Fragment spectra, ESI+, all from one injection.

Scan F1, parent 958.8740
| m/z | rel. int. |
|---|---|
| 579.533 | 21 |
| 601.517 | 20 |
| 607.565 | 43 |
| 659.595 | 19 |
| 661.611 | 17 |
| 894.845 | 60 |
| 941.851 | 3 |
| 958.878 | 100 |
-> Ion formula C61H116NO6+; adduct and structure open. Estimated probability 0.97. It comes off at 11.2 min.
Assigned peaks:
- 579.533: C37H71O4+
- 601.517: C39H69O4+
- 607.565: C39H75O4+
- 659.595: C43H79O4+
- 661.611: C43H81O4+
- 894.845: C56H112NO6+
- 941.851: C61H113O6+
- 958.878: C61H116NO6+ (precursor)

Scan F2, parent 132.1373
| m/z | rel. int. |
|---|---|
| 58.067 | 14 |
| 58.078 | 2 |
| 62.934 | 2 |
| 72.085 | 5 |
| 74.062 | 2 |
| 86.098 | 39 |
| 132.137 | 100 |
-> Ion formula C7H18NO+; adduct and structure open. Estimated probability 0.99. It comes off at 11.4 min.
Assigned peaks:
- 86.098: C5H12N+
- 132.137: C7H18NO+ (precursor)

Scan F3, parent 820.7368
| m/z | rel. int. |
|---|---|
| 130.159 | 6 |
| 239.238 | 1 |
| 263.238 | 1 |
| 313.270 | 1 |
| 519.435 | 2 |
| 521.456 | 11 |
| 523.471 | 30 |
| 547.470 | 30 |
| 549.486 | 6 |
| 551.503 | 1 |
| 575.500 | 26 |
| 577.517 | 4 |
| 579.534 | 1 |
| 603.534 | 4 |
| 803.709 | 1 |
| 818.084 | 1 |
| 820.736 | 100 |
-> Ion formula C51H98NO6+; adduct and structure open. Estimated probability 1.00. It comes off at 10.2 min.
Assigned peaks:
- 521.456: C33H61O4+
- 523.471: C33H63O4+
- 547.470: C35H63O4+
- 549.486: C35H65O4+
- 551.503: C35H67O4+
- 575.500: C37H67O4+
- 577.517: C37H69O4+
- 603.534: C39H71O4+
- 820.736: C51H98NO6+ (precursor)

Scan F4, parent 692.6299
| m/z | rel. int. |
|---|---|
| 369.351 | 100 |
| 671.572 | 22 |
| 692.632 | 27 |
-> cholesteryl ester; CE 20:3; C47H78O2; [M+NH4]+. It comes off at 10.8 min.
Assigned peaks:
- 369.351: C27H45+
- 692.632: C47H82NO2+ (precursor)

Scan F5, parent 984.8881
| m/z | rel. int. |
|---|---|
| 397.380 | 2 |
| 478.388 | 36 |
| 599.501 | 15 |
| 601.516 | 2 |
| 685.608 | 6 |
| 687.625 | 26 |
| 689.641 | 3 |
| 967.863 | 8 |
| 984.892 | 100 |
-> Ion formula C63H118NO6+; adduct and structure open. Estimated probability 1.00. It comes off at 11.3 min.
Assigned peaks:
- 397.380: C29H49+
- 478.388: C29H52NO4+
- 599.501: C39H67O4+
- 601.516: C39H69O4+
- 685.608: C45H81O4+
- 687.625: C45H83O4+
- 689.641: C45H85O4+
- 967.863: C63H115O6+
- 984.892: C63H118NO6+ (precursor)

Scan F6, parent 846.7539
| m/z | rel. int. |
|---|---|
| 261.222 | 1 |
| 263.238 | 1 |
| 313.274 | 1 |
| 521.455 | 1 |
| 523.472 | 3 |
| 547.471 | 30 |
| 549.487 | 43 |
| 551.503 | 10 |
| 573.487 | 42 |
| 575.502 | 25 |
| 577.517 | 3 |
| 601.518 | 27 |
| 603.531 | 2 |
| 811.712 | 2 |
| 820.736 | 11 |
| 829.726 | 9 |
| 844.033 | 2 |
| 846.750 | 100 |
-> Ion formula C53H100NO6+; adduct and structure open. Estimated probability 1.00. It comes off at 10.2 min.
Assigned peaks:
- 523.472: C33H63O4+
- 547.471: C35H63O4+
- 549.487: C35H65O4+
- 551.503: C35H67O4+
- 573.487: C37H65O4+
- 575.502: C37H67O4+
- 577.517: C37H69O4+
- 601.518: C39H69O4+
- 820.736: C51H98NO6+
- 829.726: C53H97O6+
- 846.750: C53H100NO6+ (precursor)

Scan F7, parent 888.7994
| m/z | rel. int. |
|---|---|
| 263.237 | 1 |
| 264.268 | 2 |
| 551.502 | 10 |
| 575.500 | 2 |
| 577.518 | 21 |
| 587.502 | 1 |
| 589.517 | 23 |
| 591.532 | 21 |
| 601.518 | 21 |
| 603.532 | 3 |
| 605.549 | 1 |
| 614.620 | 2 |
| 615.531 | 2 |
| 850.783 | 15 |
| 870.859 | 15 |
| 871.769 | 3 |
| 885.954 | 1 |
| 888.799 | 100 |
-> Ion formula C56H106NO6+; adduct and structure open. Estimated probability 1.00. It comes off at 10.6 min.
Assigned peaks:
- 264.268: C18H34N+
- 551.502: C35H67O4+
- 575.500: C37H67O4+
- 577.518: C37H69O4+
- 587.502: C38H67O4+
- 589.517: C38H69O4+
- 591.532: C38H71O4+
- 601.518: C39H69O4+
- 603.532: C39H71O4+
- 614.620: C42H80NO+
- 615.531: C40H71O4+
- 850.783: C53H104NO6+
- 871.769: C56H103O6+
- 888.799: C56H106NO6+ (precursor)

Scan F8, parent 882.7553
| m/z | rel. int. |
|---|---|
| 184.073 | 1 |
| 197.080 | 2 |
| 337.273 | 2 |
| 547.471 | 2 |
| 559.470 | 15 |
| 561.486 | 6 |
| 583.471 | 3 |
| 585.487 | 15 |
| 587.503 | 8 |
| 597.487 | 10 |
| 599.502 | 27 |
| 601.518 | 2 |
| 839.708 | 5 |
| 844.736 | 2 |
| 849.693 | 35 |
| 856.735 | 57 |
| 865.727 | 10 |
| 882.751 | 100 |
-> Ion formula C56H100NO6+; adduct and structure open. Likely class: Glycerolipids. Estimated probability 0.90. It comes off at 10.0 min.
Assigned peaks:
- 197.080: C10H13O4+
- 337.273: C21H37O3+
- 559.470: C36H63O4+
- 561.486: C36H65O4+
- 583.471: C38H63O4+
- 585.487: C38H65O4+
- 587.503: C38H67O4+
- 597.487: C39H65O4+
- 599.502: C39H67O4+
- 601.518: C39H69O4+
- 839.708: C54H95O6+
- 856.735: C54H98NO6+
- 865.727: C56H97O6+
- 882.751: C56H100NO6+ (precursor)

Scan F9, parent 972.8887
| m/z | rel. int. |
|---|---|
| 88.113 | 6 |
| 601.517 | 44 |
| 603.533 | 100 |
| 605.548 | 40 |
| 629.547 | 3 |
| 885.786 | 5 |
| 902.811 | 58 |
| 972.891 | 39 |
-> Ion formula C62H118NO6+; adduct and structure open. Estimated probability 0.95. It comes off at 10.7 min.
Assigned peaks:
- 601.517: C39H69O4+
- 603.533: C39H71O4+
- 605.548: C39H73O4+
- 885.786: C57H105O6+
- 902.811: C57H108NO6+
- 972.891: C62H118NO6+ (precursor)

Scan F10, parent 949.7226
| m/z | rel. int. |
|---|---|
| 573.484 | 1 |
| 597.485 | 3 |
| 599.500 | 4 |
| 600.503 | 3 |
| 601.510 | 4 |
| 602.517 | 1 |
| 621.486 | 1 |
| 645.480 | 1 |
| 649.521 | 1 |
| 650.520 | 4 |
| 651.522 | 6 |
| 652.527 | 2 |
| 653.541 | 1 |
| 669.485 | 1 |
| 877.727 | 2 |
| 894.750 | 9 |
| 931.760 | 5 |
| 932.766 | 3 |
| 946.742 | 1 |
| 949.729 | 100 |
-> Best ion formula, uncertain: C61H98NaO6+. It comes off at 10.0 min.
Assigned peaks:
- 650.520: C41H71NaO4+•
- 949.729: C61H98NaO6+ (precursor)

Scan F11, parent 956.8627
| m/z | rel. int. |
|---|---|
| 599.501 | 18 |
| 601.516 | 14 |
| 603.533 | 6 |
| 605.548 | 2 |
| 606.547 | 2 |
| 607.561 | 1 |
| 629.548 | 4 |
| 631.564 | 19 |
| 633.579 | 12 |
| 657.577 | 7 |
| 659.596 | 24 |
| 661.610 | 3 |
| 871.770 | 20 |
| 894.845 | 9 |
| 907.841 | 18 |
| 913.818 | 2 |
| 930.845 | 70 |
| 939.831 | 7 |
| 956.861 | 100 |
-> Ion formula C61H114NO6+; adduct and structure open. Estimated probability 0.99. It comes off at 11.0 min.
Assigned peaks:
- 599.501: C39H67O4+
- 601.516: C39H69O4+
- 603.533: C39H71O4+
- 629.548: C41H73O4+
- 631.564: C41H75O4+
- 633.579: C41H77O4+
- 659.596: C43H79O4+
- 661.610: C43H81O4+
- 871.770: C56H103O6+
- 930.845: C59H112NO6+
- 939.831: C61H111O6+
- 956.861: C61H114NO6+ (precursor)

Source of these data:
Species: Homo sapiens
Sample: material: plasma
Title: Metabolomics Workbench ST000668 - GNPS - Diet manipulation on the lipidome
